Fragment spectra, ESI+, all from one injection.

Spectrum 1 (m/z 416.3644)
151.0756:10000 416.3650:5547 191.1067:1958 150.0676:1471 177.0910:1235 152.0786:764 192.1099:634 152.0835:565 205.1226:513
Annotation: No confident match or formula. tR 490 s.

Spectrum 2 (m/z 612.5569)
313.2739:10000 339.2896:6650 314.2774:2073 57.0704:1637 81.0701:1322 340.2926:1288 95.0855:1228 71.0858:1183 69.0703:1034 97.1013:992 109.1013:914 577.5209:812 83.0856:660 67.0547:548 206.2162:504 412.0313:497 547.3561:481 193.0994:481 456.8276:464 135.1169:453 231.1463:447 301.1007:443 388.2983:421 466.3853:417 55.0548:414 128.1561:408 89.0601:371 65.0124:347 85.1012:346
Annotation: Fragments are those of a diacylglycerol. Mass fits DG 16:0_18:1, C37H70O5, as [M+NH4]+. Chain lengths come from the fragments; sn-positions and double-bond positions are open. tR 495 s.
Assigned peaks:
- 55.0548: C4H7+
- 57.0704: C4H9+
- 67.0547: C5H7+
- 69.0703: C5H9+
- 71.0858: C5H11+
- 81.0701: C6H9+
- 83.0856: C6H11+
- 95.0855: C7H11+
- 97.1013: C7H13+
- 109.1013: C8H13+
- 135.1169: C10H15+
- 313.2739: C19H37O3+
- 339.2896: C21H39O3+
- 577.5209: C37H69O4+ (H2O + NH3 lost)

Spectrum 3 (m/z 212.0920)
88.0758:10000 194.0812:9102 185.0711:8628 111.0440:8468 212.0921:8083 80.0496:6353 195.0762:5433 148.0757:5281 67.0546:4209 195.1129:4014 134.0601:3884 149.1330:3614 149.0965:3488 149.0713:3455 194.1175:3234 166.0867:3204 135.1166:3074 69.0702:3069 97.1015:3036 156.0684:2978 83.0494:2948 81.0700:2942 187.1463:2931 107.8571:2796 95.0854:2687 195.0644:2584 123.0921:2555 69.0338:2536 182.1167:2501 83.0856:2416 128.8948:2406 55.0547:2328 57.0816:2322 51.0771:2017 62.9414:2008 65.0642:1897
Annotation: Composition C10H14NO4+; not identified further. Confidence 0.99. tR 523 s.
Assigned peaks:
- 55.0547: C4H7+
- 67.0546: C5H7+
- 69.0338: C4H5O+
- 69.0702: C5H9+
- 80.0496: C5H6N+
- 81.0700: C6H9+
- 83.0494: C5H7O+
- 83.0856: C6H11+
- 88.0758: C4H10NO+
- 95.0854: C7H11+
- 97.1015: C7H13+
- 111.0440: C6H7O2+
- 134.0601: C8H8NO+ (C2H6O3 lost)
- 148.0757: C9H10NO+ (CH2O2 + H2O lost)
- 166.0867: C9H12NO2+ (CH2O2 lost)
- 194.0812: C10H12NO3+ (H2O lost)
- 195.0644: C10H11O4+ (NH3 lost)
- 212.0921: C10H14NO4+ (precursor)

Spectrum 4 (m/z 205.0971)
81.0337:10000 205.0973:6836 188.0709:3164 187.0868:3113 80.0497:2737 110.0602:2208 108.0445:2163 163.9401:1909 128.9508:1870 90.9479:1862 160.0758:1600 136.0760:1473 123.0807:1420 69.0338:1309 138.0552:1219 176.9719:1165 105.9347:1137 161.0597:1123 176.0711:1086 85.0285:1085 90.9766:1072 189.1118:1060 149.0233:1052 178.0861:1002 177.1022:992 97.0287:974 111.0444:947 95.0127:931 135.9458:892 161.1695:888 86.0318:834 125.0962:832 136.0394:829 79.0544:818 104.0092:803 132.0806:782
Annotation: Composition C11H13N2O2+; not identified further. Confidence 0.95. tR 530 s.
Assigned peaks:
- 69.0338: C4H5O+
- 79.0544: C6H7+
- 80.0497: C5H6N+
- 81.0337: C5H5O+
- 85.0285: C4H5O2+
- 95.0127: C5H3O2+
- 97.0287: C5H5O2+
- 108.0445: C6H6NO+ (C5H7NO lost)
- 110.0602: C6H8NO+ (C5H5NO lost)
- 111.0444: C6H7O2+ (C5H6N2 lost)
- 123.0807: C8H11O+ (C3H2N2O lost)
- 132.0806: C9H10N+ (C2H3NO2 lost)
- 136.0394: C7H6NO2+ (C4H7N lost)
- 136.0760: C8H10NO+ (C3H3NO lost)
- 138.0552: C7H8NO2+ (C4H5N lost)
- 160.0758: C10H10NO+ (CH3NO lost)
- 161.0597: C10H9O2+ (CH4N2 lost)
- 176.0711: C10H10NO2+ (CH3N lost)
- 177.1022: C10H13N2O+ (CO lost)
- 178.0861: C10H12NO2+ (HCN lost)
- 187.0868: C11H11N2O+ (H2O lost)
- 188.0709: C11H10NO2+ (NH3 lost)
- 205.0973: C11H13N2O2+ (precursor)

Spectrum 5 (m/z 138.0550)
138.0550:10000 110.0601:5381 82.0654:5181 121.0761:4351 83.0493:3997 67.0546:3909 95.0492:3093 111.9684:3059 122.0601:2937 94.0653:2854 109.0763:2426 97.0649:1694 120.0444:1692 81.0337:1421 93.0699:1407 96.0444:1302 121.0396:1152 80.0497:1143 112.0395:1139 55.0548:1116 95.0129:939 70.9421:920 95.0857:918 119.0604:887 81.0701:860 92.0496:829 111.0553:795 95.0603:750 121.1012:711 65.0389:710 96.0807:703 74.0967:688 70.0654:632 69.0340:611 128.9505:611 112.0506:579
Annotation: Composition C7H8NO2+; not identified further. Confidence 0.99. tR 532 s.
Assigned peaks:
- 55.0548: C4H7+ (C3HNO2 lost)
- 65.0389: C5H5+ (C2H3NO2 lost)
- 67.0546: C5H7+ (C2HNO2 lost)
- 69.0340: C4H5O+ (C3H3NO lost)
- 80.0497: C5H6N+ (C2H2O2 lost)
- 81.0337: C5H5O+ (C2H3NO lost)
- 82.0654: C5H8N+ (C2O2 lost)
- 83.0493: C5H7O+ (C2HNO lost)
- 92.0496: C6H6N+ (CH2O2 lost)
- 94.0653: C6H8N+ (CO2 lost)
- 95.0129: C5H3O2+ (C2H5N lost)
- 95.0492: C6H7O+ (HNCO lost)
- 96.0444: C5H6NO+ (C2H2O lost)
- 110.0601: C6H8NO+ (CO lost)
- 112.0395: C5H6NO2+ (C2H2 lost)
- 120.0444: C7H6NO+ (H2O lost)
- 138.0550: C7H8NO2+ (precursor)

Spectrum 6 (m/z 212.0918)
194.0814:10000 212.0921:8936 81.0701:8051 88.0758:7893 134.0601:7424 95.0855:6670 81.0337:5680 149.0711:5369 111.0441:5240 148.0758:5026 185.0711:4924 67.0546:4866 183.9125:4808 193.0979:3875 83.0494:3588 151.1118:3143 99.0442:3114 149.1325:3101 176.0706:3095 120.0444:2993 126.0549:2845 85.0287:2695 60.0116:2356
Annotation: Unknown. tR 534 s.

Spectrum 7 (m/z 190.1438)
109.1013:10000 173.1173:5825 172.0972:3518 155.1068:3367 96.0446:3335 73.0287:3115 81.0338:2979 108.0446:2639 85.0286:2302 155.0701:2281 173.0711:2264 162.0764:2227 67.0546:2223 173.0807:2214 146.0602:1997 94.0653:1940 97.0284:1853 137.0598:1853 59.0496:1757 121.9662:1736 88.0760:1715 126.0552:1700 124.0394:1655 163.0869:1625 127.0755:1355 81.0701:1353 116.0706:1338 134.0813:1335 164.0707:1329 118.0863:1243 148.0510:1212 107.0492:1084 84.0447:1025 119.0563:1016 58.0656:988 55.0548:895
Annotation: Composition C9H20NO3+; not identified further. Confidence 0.99. tR 547 s.
Assigned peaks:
- 55.0548: C4H7+
- 59.0496: C3H7O+
- 67.0546: C5H7+
- 73.0287: C3H5O2+
- 81.0338: C5H5O+
- 81.0701: C6H9+
- 85.0286: C4H5O2+
- 97.0284: C5H5O2+ (C4H15NO lost)
- 109.1013: C8H13+ (CH7NO3 lost)
- 127.0755: C7H11O2+ (C2H9NO lost)
- 155.1068: C9H15O2+ (H2O + NH3 lost)
- 173.1173: C9H17O3+ (NH3 lost)

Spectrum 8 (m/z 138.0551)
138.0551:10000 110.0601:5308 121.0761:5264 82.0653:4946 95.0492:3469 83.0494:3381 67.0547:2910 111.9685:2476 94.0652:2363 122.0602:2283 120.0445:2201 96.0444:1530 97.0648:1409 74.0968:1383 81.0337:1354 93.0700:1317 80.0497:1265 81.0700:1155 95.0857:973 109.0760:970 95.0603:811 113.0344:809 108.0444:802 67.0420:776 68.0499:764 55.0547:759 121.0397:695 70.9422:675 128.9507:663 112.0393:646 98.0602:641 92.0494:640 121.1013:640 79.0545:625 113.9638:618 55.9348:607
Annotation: Composition C7H8NO2+; not identified further. Confidence 0.99. tR 552 s.
Assigned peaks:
- 55.0547: C4H7+ (C3HNO2 lost)
- 67.0547: C5H7+ (C2HNO2 lost)
- 68.0499: C4H6N+ (C3H2O2 lost)
- 79.0545: C6H7+ (CHNO2 lost)
- 80.0497: C5H6N+ (C2H2O2 lost)
- 81.0337: C5H5O+ (C2H3NO lost)
- 82.0653: C5H8N+ (C2O2 lost)
- 83.0494: C5H7O+ (C2HNO lost)
- 92.0494: C6H6N+ (CH2O2 lost)
- 94.0652: C6H8N+ (CO2 lost)
- 95.0492: C6H7O+ (HNCO lost)
- 96.0444: C5H6NO+ (C2H2O lost)
- 108.0444: C6H6NO+ (CH2O lost)
- 110.0601: C6H8NO+ (CO lost)
- 112.0393: C5H6NO2+ (C2H2 lost)
- 120.0445: C7H6NO+ (H2O lost)
- 138.0551: C7H8NO2+ (precursor)

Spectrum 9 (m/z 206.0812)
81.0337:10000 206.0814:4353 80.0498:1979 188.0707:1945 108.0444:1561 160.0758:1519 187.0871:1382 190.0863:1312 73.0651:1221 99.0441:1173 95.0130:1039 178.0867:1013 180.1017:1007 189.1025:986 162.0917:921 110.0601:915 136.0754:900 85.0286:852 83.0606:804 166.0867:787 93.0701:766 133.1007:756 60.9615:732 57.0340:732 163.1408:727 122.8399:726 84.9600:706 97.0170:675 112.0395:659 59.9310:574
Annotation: Composition C11H12NO3+; not identified further. Confidence 1.00. tR 575 s.
Assigned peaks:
- 57.0340: C3H5O+
- 80.0498: C5H6N+
- 81.0337: C5H5O+
- 85.0286: C4H5O2+
- 93.0701: C7H9+
- 95.0130: C5H3O2+
- 99.0441: C5H7O2+
- 108.0444: C6H6NO+ (C5H6O2 lost)
- 110.0601: C6H8NO+ (C5H4O2 lost)
- 112.0395: C5H6NO2+ (C6H6O lost)
- 136.0754: C8H10NO+ (C3H2O2 lost)
- 160.0758: C10H10NO+ (CH2O2 lost)
- 162.0917: C10H12NO+ (CO2 lost)
- 178.0867: C10H12NO2+ (CO lost)
- 188.0707: C11H10NO2+ (H2O lost)
- 206.0814: C11H12NO3+ (precursor)

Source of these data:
Species: Homo sapiens
MS platform: Q Exactive
Material: human milk
